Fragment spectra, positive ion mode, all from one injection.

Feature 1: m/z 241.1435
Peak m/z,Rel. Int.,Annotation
81.0701,0.09,C6H9+
93.0700,0.12,C7H9+
95.0856,0.13,C7H11+
105.0699,0.06,C8H9+
107.0856,0.34,C8H11+
109.1012,0.11,C8H13+
119.0857,0.17,C9H11+
121.1012,1.00,
123.0805,0.13,C8H11O+
125.0962,0.34,C8H13O+
133.1012,0.10,
135.0808,0.06,
135.1169,0.90,C10H15+
139.0754,0.06,C8H11O2+
145.1013,0.19,
153.0914,0.06,C9H13O2+ (loss of C4H8O2)
153.1275,0.10,C10H17O+ (loss of C3H4O3)
159.1169,0.13,
161.0961,0.09,C11H13O+ (loss of C2H8O3)
163.1119,0.49,C11H15O+ (loss of C2H6O3)
165.0913,0.10,C10H13O2+ (loss of C3H8O2)
167.0704,0.10,C9H11O3+ (loss of C4H10O)
177.1276,0.22,C12H17O+ (loss of CH2O2 + H2O)
181.1224,0.34,C11H17O2+ (loss of C2H4O2)
195.1379,0.08,C12H19O2+ (loss of CH2O2)
205.1224,0.53,C13H17O2+ (loss of 2 H2O)
223.1331,0.41,C13H19O3+ (loss of H2O)
241.1432,0.60,precursor
-> Likely formula C13H20O4 ([M+H]+, ion C13H21O4+). Retention time: 497 s.

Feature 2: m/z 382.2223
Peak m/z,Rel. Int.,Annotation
81.0701,0.08,C6H9+
83.0493,0.16,C5H7O+
83.0857,0.09,C6H11+
89.0598,0.20,C4H9O2+
95.0858,0.08,C7H11+
97.0649,0.07,C6H9O+
97.1013,0.12,C7H13+
107.0856,0.51,C8H11+
109.0647,0.07,C7H9O+
109.1012,0.07,C8H13+
123.0805,0.07,C8H11O+
125.0962,1.00,C8H13O+
133.0862,0.11,
135.0804,0.08,
149.0961,0.07,C10H13O+
195.1227,0.18,C8H19O5+
269.1537,0.08,C18H21O2+
287.1643,0.14,C18H23O3+ (loss of C2H9NO3)
301.1799,0.13,C19H25O3+ (loss of CH7NO3)
305.1751,0.10,C18H25O4+ (loss of C2H7NO2)
315.1590,0.10,C19H23O4+ (loss of CH9NO2)
319.1905,0.12,C19H27O4+ (loss of CH5NO2)
329.1751,0.13,C20H25O4+ (loss of 2 H2O + NH3)
333.1700,0.12,C19H25O5+ (loss of CH7NO)
347.1855,0.27,C20H27O5+ (loss of H2O + NH3)
347.2791,0.15,
365.0247,0.33,
365.1962,0.19,C20H29O6+ (loss of NH3)
-> Likely formula C20H28O6 ([M+NH4]+, ion C20H32NO6+). Retention time: 498 s.

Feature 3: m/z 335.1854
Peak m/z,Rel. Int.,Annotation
81.0702,0.37,C6H9+
93.0700,0.44,C7H9+
95.0857,0.46,C7H11+
105.0700,0.38,C8H9+
107.0856,0.57,C8H11+
109.0650,0.35,C7H9O+
109.1015,0.51,C8H13+
119.0855,0.46,C9H11+
121.1011,0.35,
123.0807,0.36,C8H11O+
133.1012,0.43,
135.0805,0.44,
145.1013,0.48,
149.0964,0.35,C10H13O+
157.1014,0.41,C12H13+
159.1170,0.45,
161.0967,0.40,C11H13O+
171.1168,0.38,C13H15+
173.0961,0.41,C12H13O+
257.1538,0.46,C17H21O2+ (loss of C2H6O3)
271.1696,0.32,C18H23O2+ (loss of CH2O2 + H2O)
275.1641,0.36,C17H23O3+ (loss of C2H4O2)
285.1486,0.33,C18H21O3+ (loss of CH6O2)
299.1640,0.31,C19H23O3+ (loss of 2 H2O)
303.1588,0.36,C18H23O4+ (loss of CH4O)
317.1752,0.66,C19H25O4+ (loss of H2O)
317.2114,0.37,
335.1844,1.00,precursor
-> Composition C19H27O5+; not identified further. Retention time: 498 s.

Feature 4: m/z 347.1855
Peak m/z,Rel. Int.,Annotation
81.0702,0.19,C6H9+
93.0700,0.18,C7H9+
95.0493,0.20,C6H7O+
95.0855,0.20,C7H11+
105.0700,0.20,C8H9+
107.0855,0.23,C8H11+
109.0650,0.19,C7H9O+
109.1014,0.19,C8H13+
119.0857,0.27,C9H11+
121.0651,0.15,C8H9O+
121.1011,0.17,
133.1016,0.19,
135.0807,0.17,
145.1015,0.25,
157.1016,0.19,C12H13+
159.1169,0.17,
161.0962,0.16,C11H13O+
173.0965,0.20,C12H13O+
203.1068,0.17,C13H15O2+
227.1432,0.17,C16H19O+
269.1533,0.24,C18H21O2+ (loss of C2H6O3)
283.1697,0.25,C19H23O2+ (loss of CH2O2 + H2O)
287.1646,0.16,C18H23O3+ (loss of C2H4O2)
301.1803,0.18,C19H25O3+ (loss of CH2O2)
311.1643,0.21,C20H23O3+ (loss of 2 H2O)
315.1594,0.15,C19H23O4+ (loss of CH4O)
329.1751,0.44,C20H25O4+ (loss of H2O)
347.1845,1.00,precursor
-> Composition C20H27O5+; not identified further. Retention time: 499 s.

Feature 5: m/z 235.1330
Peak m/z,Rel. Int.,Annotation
79.0545,0.09,C6H7+
93.0700,0.09,C7H9+
95.0857,0.13,C7H11+
99.0442,0.24,C5H7O2+
105.0699,0.17,C8H9+
107.0856,1.00,C8H11+
109.0649,0.10,C7H9O+
119.0857,0.22,C9H11+
127.0390,1.00,C6H7O3+
131.0857,0.12,C10H11+
133.1013,0.20,
143.0856,0.11,C11H11+ (loss of C3H8O3)
147.0806,0.18,C10H11O+ (loss of C4H8O2)
147.1169,0.20,C11H15+ (loss of C3H4O3)
157.1014,0.31,C12H13+ (loss of C2H6O3)
159.1171,0.38,
161.0962,0.28,C11H13O+ (loss of C3H6O2)
175.0755,0.14,C11H11O2+ (loss of C3H8O)
175.1118,0.44,C12H15O+ (loss of C2H4O2)
177.0914,0.11,C11H13O2+ (loss of C3H6O)
189.1276,0.29,C13H17O+ (loss of CH2O2)
191.1431,0.34,C13H19O+ (loss of CO2)
199.1484,0.18,
203.0705,0.10,
203.1066,0.36,C13H15O2+ (loss of CH4O)
217.1226,0.21,C14H17O2+ (loss of H2O)
217.1580,0.13,
235.1331,0.94,precursor
-> Composition C14H19O3+; not identified further. Retention time: 495 s.

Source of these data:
Source given for the study: Ocean Environmental Samples
Instrument: Q Exactive
Method: Q Exactive LC-MS
Study: 220420 PlumesBlooms EnvMetabOrbi
Keywords: Ocean
